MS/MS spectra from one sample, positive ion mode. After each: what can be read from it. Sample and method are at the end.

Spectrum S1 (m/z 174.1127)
128.1072/1000 [C7H14NO+ loss of CH2O2]
174.1127/895 [C8H16NO3+ (precursor)]
70.0655/490 [C4H8N+ loss of C4H8O3]
128.0708/374 [C6H10NO2+ loss of C2H6O]
156.1022/303 [C8H14NO2+ loss of H2O]
116.0708/302 [C5H10NO2+ loss of C3H6O]
72.0811/218 [C4H10N+ loss of C4H6O3]
60.0561/208
114.0552/172 [C5H8NO2+ loss of C3H8O]
110.0966/142 [C7H12N+ loss of CH2O2 + H2O]
ID: Likely formula C8H15NO3 ([M+H]+, ion C8H16NO3+). (p = 0.85). Observed at 0.3 min.

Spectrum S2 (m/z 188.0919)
130.0501/1000 [C5H8NO3+ loss of C3H6O]
72.0812/635 [C4H10N+ loss of C4H4O4]
128.0708/399 [C6H10NO2+ loss of C2H4O2]
84.0446/360 [C4H6NO+ loss of C4H8O3]
144.1022/330 [C7H14NO2+ loss of CO2]
116.0708/325 [C5H10NO2+ loss of C3H4O2]
126.0915/298 [C7H12NO+ loss of CH2O3]
70.0655/283 [C4H8N+ loss of C4H6O4]
84.0810/252 [C5H10N+ loss of C3H4O4]
142.0865/225 [C7H12NO2+ loss of CH2O2]
ID: Likely formula C8H13NO4 ([M+H]+, ion C8H14NO4+). Class: Carboxylic acids and derivatives. (p = 0.96). Observed at 0.3 min.
Ranked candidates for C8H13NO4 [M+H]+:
2-(prop-1-en-2-ylamino)pentanedioic acid, C=C(C)NC(CCC(=O)O)C(=O)O 19%
not listed 81%

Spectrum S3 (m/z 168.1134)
95.0605/1000 [C5H7N2+ loss of C3H7NO]
168.1134/464 [C8H14N3O+ (precursor)]
152.0709/387
112.0871/352 [C5H10N3+ loss of C3H4O]
150.1029/245 [C8H12N3+ loss of H2O]
134.0602/70
150.0553/68
96.0638/58
151.0505/36
84.9599/26
ID: Level 2: C8H13N3O | [M+H]+ | CCC(=O)NCCc1c[nH]cn1 Regioisomers cannot be ruled out by MS2. Observed at 0.3 min.

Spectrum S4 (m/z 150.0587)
56.0501/1000 [C3H6N+ loss of C2H6O2S]
104.0530/954 [C4H10NS+ loss of CH2O2]
128.0195/942
133.0320/910 [C5H9O2S+ loss of NH3]
100.0245/446
61.0112/280 [C2H5S+ loss of C3H7NO2]
102.0551/273 [C4H8NO2+ loss of CH4S]
110.0089/231
87.0442/180 [C4H7O2+ loss of CH5NS]
82.0140/172
ID: Methionine, CSCCC(N)C(=O)O; C5H11NO2S, [M+H]+. No standard was run. (p = 0.91). Observed at 0.3 min.
Ranked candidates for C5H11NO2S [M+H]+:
Methionine, CSCCC(N)C(=O)O 91%
not listed 9%

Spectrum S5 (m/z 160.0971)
142.0865/1000 [C7H12NO2+ loss of H2O]
98.0602/649 [C5H8NO+ loss of C2H6O2]
160.0970/305 [C7H14NO3+ (precursor)]
114.1279/161
124.0759/95 [C7H10NO+ loss of 2 H2O]
86.0602/92 [C4H8NO+ loss of C3H6O2]
143.0897/76
142.1228/52
70.0655/45 [C4H8N+ loss of C3H6O3]
113.9638/40
ID: The ion is C7H14NO3+. (p = 1.00). Observed at 0.4 min.

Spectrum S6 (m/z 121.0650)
121.0650/1000 [C8H9O+ (precursor)]
93.0700/389 [C7H9+ loss of CO]
103.0544/269 [C8H7+ loss of H2O]
91.0544/216 [C7H7+ loss of CH2O]
95.0493/116 [C6H7O+ loss of C2H2]
94.0733/29
104.0577/23
92.0577/18
77.0388/12
105.0449/10
ID: The ion is C8H9O+. (p = 1.00). Observed at 0.4 min.

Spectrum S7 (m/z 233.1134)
116.0708/1000 [C5H10NO2+ loss of C4H7NO3]
162.1028/646
90.0551/630 [C3H8NO2+ loss of C6H9NO3]
174.0763/536 [C7H12NO4+ loss of C2H5NO]
86.0966/511 [C5H12N+ loss of C4H5NO5]
144.0658/483 [C6H10NO3+ loss of C3H7NO2]
102.0551/474 [C4H8NO2+ loss of C5H9NO3]
95.0605/422 [C5H7N2+ loss of C4H10O5]
170.0813/332 [C8H12NO3+ loss of CH5NO2]
74.0604/265 [C3H8NO+ loss of C6H9NO4]
ID: Likely formula C9H16N2O5 ([M+H]+, ion C9H17N2O5+). (p = 0.98). Observed at 0.4 min.

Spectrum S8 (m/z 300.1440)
150.0916/1000 [C9H12NO+ loss of C5H10O5]
121.0650/583 [C8H9O+ loss of C6H13NO5]
300.1443/173 [C14H22NO6+ (precursor)]
151.0949/101
282.1338/82 [C14H20NO5+ loss of H2O]
122.0683/52
116.0708/46 [C5H10NO2+ loss of C9H12O4]
70.0655/43 [C4H8N+]
ID: Likely formula C14H21NO6 ([M+H]+, ion C14H22NO6+). (p = 0.98). Observed at 0.4 min.
Ranked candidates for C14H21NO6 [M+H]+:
OCC1OC(O)(CNCCc2ccc(O)cc2)C(O)C1O (in silico) 7%
O=C(CNCCc1ccc(O)cc1)C(O)C(O)C(O)CO (in silico) 7%
not listed 86%

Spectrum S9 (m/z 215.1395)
70.0655/1000 [C4H8N+ loss of C6H11NO3]
116.0708/517 [C5H10NO2+ loss of C5H9NO]
72.0812/362 [C4H10N+ loss of C6H9NO3]
215.1394/325 [C10H19N2O3+ (precursor)]
198.0763/160
152.0709/153 [C8H10NO2+ loss of C2H9NO]
180.0657/107
100.0759/107 [C5H10NO+ loss of C5H9NO2]
84.0810/75 [C5H10N+ loss of C5H9NO3]
170.0815/65 [C8H12NO3+ loss of C2H7N]
ID: Likely formula C10H18N2O3 ([M+H]+, ion C10H19N2O3+). Class: Carboxylic acids and derivatives. (p = 0.95). Observed at 0.4 min.
Ranked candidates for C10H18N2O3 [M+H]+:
H-Pro-Val-OH, CC(C)C(NC(=O)C1CCCN1)C(=O)O 15%
not listed 85%

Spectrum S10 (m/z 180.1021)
180.1021/1000 [C10H14NO2+ (precursor)]
150.0552/332 [C8H8NO2+ loss of C2H6]
136.0759/40 [C8H10NO+ loss of C2H4O]
121.0650/37 [C8H9O+ loss of C2H5NO]
95.0605/36
162.0915/21 [C10H12NO+ loss of H2O]
111.9685/19
112.0870/19
105.0337/18 [C7H5O+ loss of C3H9NO]
123.0443/16 [C7H7O2+ loss of C3H7N]
ID: The ion is C10H14NO2+. (p = 1.00). Observed at 0.4 min.

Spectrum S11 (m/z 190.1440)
144.1385/1000 [C8H18NO+ loss of CH2O2]
144.1021/328 [C7H14NO2+ loss of C2H6O]
86.0966/273 [C5H12N+ loss of C4H8O3]
190.1440/251 [C9H20NO3+ (precursor)]
126.1279/173 [C8H16N+ loss of CH2O2 + H2O]
145.1417/85
58.0657/82 [C3H8N+ loss of C6H12O3]
86.0602/79 [C4H8NO+ loss of C5H12O2]
88.0395/68 [C3H6NO2+ loss of C6H14O]
85.0650/66 [C5H9O+ loss of C4H11NO2]
ID: Likely formula C9H19NO3 ([M+H]+, ion C9H20NO3+). Class: Carboxylic acids and derivatives. (p = 0.99). Observed at 0.4 min.
Ranked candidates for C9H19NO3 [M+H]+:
CCC(C)C(NC(C)CO)C(=O)O 10%
not listed 90%

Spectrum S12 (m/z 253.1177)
182.0814/1000 [C9H12NO3+ loss of C3H5NO]
165.0548/947 [C9H9O3+ loss of C3H8N2O]
253.1175/941 [C12H17N2O4+ (precursor)]
120.0809/935 [C8H10N+ loss of C4H7NO4]
236.1284/910
136.0759/827 [C8H10NO+ loss of C4H7NO3]
72.0811/607 [C4H10N+ loss of C8H7NO4]
176.0708/528 [C10H10NO2+ loss of C2H7NO2]
222.0764/520 [C11H12NO4+ loss of CH5N]
112.0871/506
ID: Likely formula C12H16N2O4 ([M+H]+, ion C12H17N2O4+). (p = 0.93). Observed at 0.4 min.
Ranked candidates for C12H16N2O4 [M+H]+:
CC(N)C(=O)NC(Cc1ccc(O)cc1)C(=O)O 41%
H-Beta-Ala-Tyr-OH, NCCC(=O)NC(Cc1ccc(O)cc1)C(=O)O 7%
not listed 52%

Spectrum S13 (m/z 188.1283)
142.1229/1000 [C8H16NO+ loss of CH2O2]
86.0966/144 [C5H12N+ loss of C4H6O3]
86.0602/137 [C4H8NO+ loss of C5H10O2]
144.1385/119 [C8H18NO+ loss of CO2]
144.1021/88 [C7H14NO2+ loss of C2H4O]
143.1261/86
172.0969/67 [C8H14NO3+ loss of CH4]
170.0814/66
124.0759/56 [C7H10NO+ loss of C2H8O2]
84.0810/53 [C5H10N+ loss of C4H8O3]
ID: Likely formula C9H17NO3 ([M+H]+, ion C9H18NO3+). (p = 0.94). Observed at 0.4 min.

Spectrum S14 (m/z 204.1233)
158.1178/1000 [C8H16NO2+ loss of CH2O2]
162.0552/442
158.1542/427
140.0708/319 [C7H10NO2+ loss of C2H8O2]
86.0602/283 [C4H8NO+ loss of C5H10O3]
90.0551/230 [C3H8NO2+ loss of C6H10O2]
188.0379/182
168.0657/152
86.0966/146 [C5H12N+ loss of C4H6O4]
176.1183/139
ID: The ion is C9H18NO4+. Class: Carboxylic acids and derivatives. (p = 1.00). Observed at 0.5 min.

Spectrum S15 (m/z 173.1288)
114.0915/1000 [C6H12NO+ loss of C2H5NO]
131.1181/546 [C6H15N2O+ loss of C2H2O]
86.0966/377 [C5H12N+ loss of C3H5NO2]
156.1386/231
72.0811/203 [C4H10N+ loss of C4H7NO2]
139.0756/167
95.0856/145
128.9510/141
173.1286/121 [C8H17N2O2+ (precursor)]
128.0708/115 [C6H10NO2+ loss of C2H7N]
ID: Level 3: C8H16N2O2 | [M+H]+ | N-(4-acetamidobutyl)acetamide or isomer | CC(=O)NCCCCNC(C)=O. Observed at 0.5 min.

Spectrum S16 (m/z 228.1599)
228.1597/1000 [C12H22NO3+ (precursor)]
70.0655/116 [C4H8N+ loss of C8H14O3]
210.1490/94 [C12H20NO2+ loss of H2O]
84.0809/66 [C5H10N+ loss of C7H12O3]
149.0599/62
126.0552/56 [C6H8NO2+ loss of C6H14O]
86.0602/54 [C4H8NO+ loss of C8H14O2]
166.0867/44 [C9H12NO2+ loss of C3H10O]
182.0817/42
192.1382/38 [C12H18NO+ loss of 2 H2O]
ID: The ion is C12H22NO3+. (p = 0.98). Observed at 0.5 min.

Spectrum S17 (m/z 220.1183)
85.0650/1000 [C5H9O+ loss of C4H9NO4]
202.1073/798 [C9H16NO4+ loss of H2O]
86.0966/783 [C5H12N+ loss of C4H6O5]
60.0449/686 [C2H6NO+ loss of C7H12O4]
90.0551/567 [C3H8NO2+ loss of C6H10O3]
173.1286/546
132.1021/521 [C6H14NO2+ loss of C3H4O3]
126.0915/400 [C7H12NO+ loss of C2H6O4]
119.0493/356 [C8H7O+ loss of CH11NO4]
133.0318/348
ID: Likely formula C9H17NO5 ([M+H]+, ion C9H18NO5+). (p = 0.99). Observed at 0.5 min.
Ranked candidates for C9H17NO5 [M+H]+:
pantothenic acid, CC(C)(CO)C(O)C(=O)NCCC(=O)O 27%
not listed 73%

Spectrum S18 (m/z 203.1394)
158.1178/1000 [C8H16NO2+ loss of CH3NO]
86.0966/827 [C5H12N+ loss of C4H7NO3]
132.1021/798 [C6H14NO2+ loss of C3H5NO]
157.1338/287 [C8H17N2O+ loss of CH2O2]
72.0811/266 [C4H10N+ loss of C5H9NO3]
70.0655/185 [C4H8N+ loss of C5H11NO3]
100.0758/159 [C5H10NO+ loss of C4H9NO2]
158.0815/139 [C7H12NO3+ loss of C2H7N]
102.0551/105 [C4H8NO2+ loss of C5H11NO]
144.0657/92 [C6H10NO3+ loss of C3H9N]
ID: Likely formula C9H18N2O3 ([M+H]+, ion C9H19N2O3+). Class: Carboxylic acids and derivatives. (p = 0.94). Observed at 0.5 min.
Ranked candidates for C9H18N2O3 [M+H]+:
Ala-Leu, CC(C)CC(NC(=O)C(C)N)C(=O)O 7%
2-(3-aminopropanoylamino)-3-methylpentanoic acid, CCC(C)C(NC(=O)CCN)C(=O)O 5%
Ala-Ile, CCC(C)C(NC(=O)C(C)N)C(=O)O 4%
not listed 84%

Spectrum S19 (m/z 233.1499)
74.0604/1000 [C3H8NO+ loss of C7H13NO3]
132.1021/340 [C6H14NO2+ loss of C4H7NO2]
187.1443/281 [C9H19N2O2+ loss of CH2O2]
86.0966/264 [C5H12N+ loss of C5H9NO4]
233.1500/159 [C10H21N2O4+ (precursor)]
56.0500/94 [C3H6N+ loss of C7H15NO4]
215.1395/68 [C10H19N2O3+ loss of H2O]
101.0711/56 [C4H9N2O+ loss of C6H12O3]
58.0657/35
75.0637/32
ID: The ion is C10H21N2O4+. Class: Carboxylic acids and derivatives. (p = 1.00). Observed at 0.5 min.

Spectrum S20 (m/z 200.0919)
140.0708/1000 [C7H10NO2+ loss of C2H4O2]
200.0919/934 [C9H14NO4+ (precursor)]
182.0814/798 [C9H12NO3+ loss of H2O]
154.0865/526 [C8H12NO2+ loss of CH2O2]
136.0759/455 [C8H10NO+ loss of CH2O2 + H2O]
122.0602/437 [C7H8NO+ loss of C2H6O3]
121.0649/181 [C8H9O+ loss of CH5NO3]
70.0655/138 [C4H8N+ loss of C5H6O4]
164.0708/122 [C9H10NO2+ loss of 2 H2O]
159.0225/107
ID: The ion is C9H14NO4+. (p = 1.00). Observed at 0.5 min.

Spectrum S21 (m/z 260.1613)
242.1503/1000 [C11H20N3O3+ loss of H2O]
86.0966/558 [C5H12N+ loss of C6H10N2O4]
197.1287/543 [C10H17N2O2+ loss of CH5NO2]
243.1345/497 [C11H19N2O4+ loss of NH3]
132.1021/482 [C6H14NO2+ loss of C5H8N2O2]
84.0446/465 [C4H6NO+ loss of C7H16N2O3]
214.1077/429 [C10H16NO4+ loss of CH6N2]
83.0607/341 [C4H7N2+ loss of C7H15NO4]
130.0501/295 [C5H8NO3+ loss of C6H14N2O]
142.0502/207 [C6H8NO3+ loss of C5H14N2O]
ID: Likely formula C11H21N3O4 ([M+H]+, ion C11H22N3O4+). Class: Carboxylic acids and derivatives. (p = 0.95). Observed at 0.6 min.
Ranked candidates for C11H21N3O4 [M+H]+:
Gln-Ile, CCC(C)C(NC(=O)C(N)CCC(N)=O)C(=O)O 10%
Gln-Leu, CC(C)CC(NC(=O)C(N)CCC(N)=O)C(=O)O 6%
not listed 84%

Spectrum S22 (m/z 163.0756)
105.0337/1000 [C7H5O+ loss of C3H6O]
163.0756/282 [C10H11O2+ (precursor)]
116.0707/74
106.0370/68
136.0761/57
84.9599/52
123.0441/31
85.0651/30
144.0448/28
135.0807/28
ID: The ion is C10H11O2+. (p = 1.00). Observed at 0.6 min.
Ranked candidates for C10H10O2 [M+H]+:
Benzoylacetone, CC(=O)CC(=O)c1ccccc1 48%
Allyl benzoate, C=CCOC(=O)c1ccccc1 10%
not listed 42%

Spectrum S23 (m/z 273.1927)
273.1925/1000 [C12H25N4O3+ (precursor)]
186.1127/215 [C9H16NO3+ loss of C3H9N3]
116.0708/181 [C5H10NO2+ loss of C7H15N3O]
86.0966/161 [C5H12N+ loss of C7H13N3O3]
157.1338/132 [C8H17N2O+ loss of C4H8N2O2]
171.0767/132 [C7H11N2O3+ loss of C5H14N2]
203.1505/125 [C8H19N4O2+ loss of C4H6O]
70.0656/122 [C4H8N+]
115.0868/96 [C5H11N2O+ loss of C7H14N2O2]
185.1288/89 [C9H17N2O2+ loss of C3H8N2O]
ID: Likely formula C12H24N4O3 ([M+H]+, ion C12H25N4O3+). Class: Carboxylic acids and derivatives. (p = 0.73). Observed at 0.6 min.
Ranked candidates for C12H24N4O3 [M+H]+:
CCCC(=O)NC(CCCNC(=N)N(C)C)C(=O)O (in silico) 6%
CCCC(=O)NC(CCCNC(=NC)NC)C(=O)O 5%
not listed 89%

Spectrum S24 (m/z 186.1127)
100.0394/1000 [C4H6NO2+ loss of C5H10O]
186.1127/972 [C9H16NO3+ (precursor)]
69.0703/685 [C5H9+ loss of C4H7NO3]
109.1014/391 [C8H13+ loss of CH3NO3]
140.0709/379 [C7H10NO2+ loss of C2H6O]
101.0235/318 [C4H5O3+ loss of C5H11N]
109.0650/276 [C7H9O+ loss of C2H7NO2]
67.0547/263 [C5H7+ loss of C4H9NO3]
163.9404/223
70.0655/217 [C4H8N+ loss of C5H8O3]
ID: The ion is C9H16NO3+. (p = 1.00). Observed at 0.6 min.

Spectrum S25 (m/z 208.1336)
208.1335/1000 [C12H18NO2+ (precursor)]
131.0494/364 [C9H7O+ loss of C3H11NO]
60.0813/153 [C3H10N+ loss of C9H8O2]
103.0543/149 [C8H7+ loss of C4H11NO2]
107.0492/119 [C7H7O+ loss of C5H11NO]
149.0601/104 [C9H9O2+ loss of C3H9N]
191.1180/36
84.9599/35
126.0222/32
87.0442/31 [C4H7O2+ loss of C8H11N]
ID: The ion is C12H18NO2+. (p = 1.00). Observed at 0.6 min.

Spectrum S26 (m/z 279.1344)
136.0760/1000 [C8H10NO+ tyrosine immonium]
116.0708/822 [C5H10NO2+ loss of C9H9NO2]
70.0656/214 [C4H8N+ pyrrolinium (proline/pyrrolidine immonium)]
279.1342/192 [C14H19N2O4+ (precursor)]
149.0236/152 [C8H5O3+ loss of C6H14N2O]
137.0793/83
235.1446/67
150.0551/56
117.0743/52
72.0812/51 [C4H10N+]
ID: Putatively tyrosyl-proline (C14H18N2O4, [M+H]+): NC(Cc1ccc(O)cc1)C(=O)N1CCCC1C(=O)O Isomers are not excluded. Observed at 0.6 min.

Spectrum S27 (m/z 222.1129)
176.1072/1000 [C11H14NO+ loss of CH2O2]
123.0442/799 [C7H7O2+ loss of C5H9NO]
222.1129/711 [C12H16NO3+ (precursor)]
165.0549/554 [C9H9O3+ loss of C3H7N]
119.0494/340 [C8H7O+ loss of C4H9NO2]
58.0657/336 [C3H8N+ loss of C9H8O3]
178.1228/265 [C11H16NO+ loss of CO2]
121.0650/210 [C8H9O+ loss of C4H7NO2]
158.0967/189 [C11H12N+ loss of CH2O2 + H2O]
91.0543/126 [C7H7+ loss of C5H9NO3]
ID: The ion is C12H16NO3+. (p = 1.00). Observed at 0.7 min.

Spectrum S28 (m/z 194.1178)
194.1178/1000 [C11H16NO2+ (precursor)]
148.1123/503 [C10H14N+ loss of CH2O2]
135.0442/265 [C8H7O2+ loss of C3H9N]
95.0606/102
58.0657/100 [C3H8N+ loss of C8H8O2]
112.0869/67
136.0760/59 [C8H10NO+ loss of C3H6O]
89.0598/52
123.0553/48
80.0498/48 [C5H6N+ loss of C6H10O2]
ID: Likely formula C11H15NO2 ([M+H]+, ion C11H16NO2+). (p = 0.91). Observed at 0.7 min.

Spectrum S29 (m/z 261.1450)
95.0606/1000 [C5H7N2+ loss of C6H14O5]
112.0871/854
121.0650/771 [C8H9O+ loss of C3H12N2O4]
132.1021/368 [C6H14NO2+ loss of C5H7NO3]
261.1438/279 [C11H21N2O5+ (precursor)]
86.0966/240 [C5H12N+ loss of C6H9NO5]
243.1341/216 [C11H19N2O4+ loss of H2O]
84.0447/205 [C4H6NO+ loss of C7H15NO4]
197.1287/192 [C10H17N2O2+ loss of CH2O2 + H2O]
144.0659/165 [C6H10NO3+ loss of C5H11NO2]
ID: Likely formula C11H20N2O5 ([M+H]+, ion C11H21N2O5+). Class: Carboxylic acids and derivatives. (p = 0.99). Observed at 0.7 min.
Ranked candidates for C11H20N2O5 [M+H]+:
Glu-Leu, CC(C)CC(NC(=O)C(N)CCC(=O)O)C(=O)O 11%
not listed 89%

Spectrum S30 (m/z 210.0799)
126.0222/1000 [C2H8NO3S+ loss of C5H8O]
149.0601/353
57.0705/195 [C4H9+ loss of C3H7NO4S]
105.0337/165 [C7H5O+ loss of H11NO3S]
85.0650/112 [C5H9O+ loss of C2H7NO3S]
108.0116/31
163.0585/27
ID: Likely formula C7H15NO4S ([M+H]+, ion C7H16NO4S+). Class: Fatty Acyls. (p = 0.97). Observed at 0.7 min.

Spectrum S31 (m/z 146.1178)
86.0966/1000 [C5H12N+ loss of C2H4O2]
100.1122/536 [C6H14N+ loss of CH2O2]
72.0811/350 [C4H10N+ loss of C3H6O2]
146.1178/209 [C7H16NO2+ (precursor)]
84.0810/193 [C5H10N+ loss of C2H6O2]
84.0447/101 [C4H6NO+ loss of C3H10O]
130.0865/88 [C6H12NO2+ loss of CH4]
112.1123/83
123.9645/82
69.0703/79 [C5H9+ loss of C2H7NO2]
ID: The ion is C7H16NO2+. Class: Carboxylic acids and derivatives. (p = 1.00). Observed at 0.7 min.

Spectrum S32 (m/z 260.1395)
95.0605/1000 [C5H7N2+ loss of C9H11NO2]
121.0650/983 [C8H9O+ loss of C6H9N3O]
260.1397/734 [C14H18N3O2+ (precursor)]
112.0871/615 [C5H10N3+ loss of C9H8O2]
242.1293/120 [C14H16N3O+ loss of H2O]
70.0655/115 [C4H8N+ loss of C10H10N2O2]
140.0343/108
122.0684/102
107.0492/92 [C7H7O+ loss of C7H11N3O]
86.0966/71 [C5H12N+ loss of C9H6N2O2]
ID: Likely formula C14H17N3O2 ([M+H]+, ion C14H18N3O2+). (p = 0.99). Observed at 0.7 min.
Ranked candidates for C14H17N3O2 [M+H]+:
O=C(CCc1ccccc1O)NCCc1cnc[nH]1 19%
not listed 81%

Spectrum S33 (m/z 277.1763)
118.0864/1000 [C5H12NO2+ loss of C7H13NO3]
100.0758/819 [C5H10NO+ loss of C7H15NO4]
277.1761/373 [C12H25N2O5+ (precursor)]
259.1656/93 [C12H23N2O4+ loss of H2O]
88.0758/59 [C4H10NO+ loss of C8H15NO4]
119.0898/57
82.0653/57 [C5H8N+ loss of C7H17NO5]
101.0791/47
72.0812/42 [C4H10N+]
128.0708/33
ID: Likely formula C12H24N2O5 ([M+H]+, ion C12H25N2O5+). (p = 1.00). Observed at 0.8 min.

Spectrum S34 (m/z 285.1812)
126.0915/1000 [C7H12NO+ loss of C7H13NO3]
285.1812/725 [C14H25N2O4+ (precursor)]
105.0337/637 [C7H5O+ loss of C7H20N2O3]
240.0981/431
188.0706/367
239.1756/316 [C13H23N2O2+ loss of CH2O2]
162.0552/258
84.0811/218 [C5H10N+]
86.0967/185 [C5H12N+ loss of C9H13NO4]
134.0966/178 [C9H12N+ loss of C5H13NO4]
ID: The ion is C14H25N2O4+. (p = 0.92). Observed at 0.8 min.

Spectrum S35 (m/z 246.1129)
121.0650/1000 [C8H9O+ loss of C6H7NO2]
126.0551/563 [C6H8NO2+ loss of C8H8O]
246.1127/170 [C14H16NO3+ (precursor)]
108.0445/95 [C6H6NO+ loss of C8H10O2]
122.0682/92
70.0655/66 [C4H8N+ loss of C10H8O3]
160.0760/52 [C10H10NO+ loss of C4H6O2]
93.0701/41 [C7H9+ loss of C7H7NO3]
230.1041/41
112.0871/37
ID: Tentative composition C14H16NO3+. (p = 0.83). Observed at 0.8 min.

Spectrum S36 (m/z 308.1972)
308.1972/1000 [C16H26N3O3+ (precursor)]
236.1284/251 [C13H18NO3+ loss of C3H8N2]
137.1075/135 [C8H13N2+ loss of C8H13NO3]
72.0811/87 [C4H10N+]
264.2075/85 [C15H26N3O+ loss of CO2]
235.1447/76 [C13H19N2O2+ loss of C3H7NO]
266.1866/66 [C14H24N3O2+ loss of C2H2O]
165.0548/62 [C9H9O3+ loss of C7H17N3]
292.1656/60 [C15H22N3O3+ loss of CH4]
188.0704/56
ID: Tentative composition C16H26N3O3+. (p = 0.55). Observed at 0.8 min.

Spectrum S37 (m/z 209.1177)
149.0599/1000 [C9H9O2+ loss of C3H8O]
105.0336/544 [C7H5O+ loss of C5H12O2]
131.0857/503 [C10H11+ loss of C2H6O3]
149.0963/265 [C10H13O+ loss of C2H4O2]
192.1018/171
145.1014/154 [C11H13+ loss of CH2O2 + H2O]
107.0856/144 [C8H11+ loss of C4H6O3]
87.0443/123 [C4H7O2+ loss of C8H10O]
121.1012/110
191.1066/108 [C12H15O2+ loss of H2O]
ID: The ion is C12H17O3+. (p = 0.99). Observed at 0.9 min.

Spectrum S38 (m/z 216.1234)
142.0502/1000 [C6H8NO3+ loss of C4H10O]
121.0650/708 [C8H9O+ loss of C2H9NO3]
198.1127/654 [C10H16NO3+ loss of H2O]
114.0551/651 [C5H8NO2+ loss of C5H10O2]
84.0446/416 [C4H6NO+ loss of C6H12O3]
216.1234/321 [C10H18NO4+ (precursor)]
130.0501/318 [C5H8NO3+ loss of C5H10O]
96.0445/163 [C5H6NO+ loss of C5H12O3]
155.0706/149 [C8H11O3+ loss of C2H7NO]
173.0811/136 [C8H13O4+ loss of C2H5N]
ID: Likely formula C10H17NO4 ([M+H]+, ion C10H18NO4+). (p = 0.97). Observed at 0.9 min.
Ranked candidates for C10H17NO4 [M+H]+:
CC(C)(O)CCN1C(=O)CCC1C(=O)O 42%
not listed 58%

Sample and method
Organism: Mus musculus
MS platform: Q Exactive
Run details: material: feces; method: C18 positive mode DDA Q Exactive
Dataset: Maternal Infant Mouse Antibiotics
MassIVE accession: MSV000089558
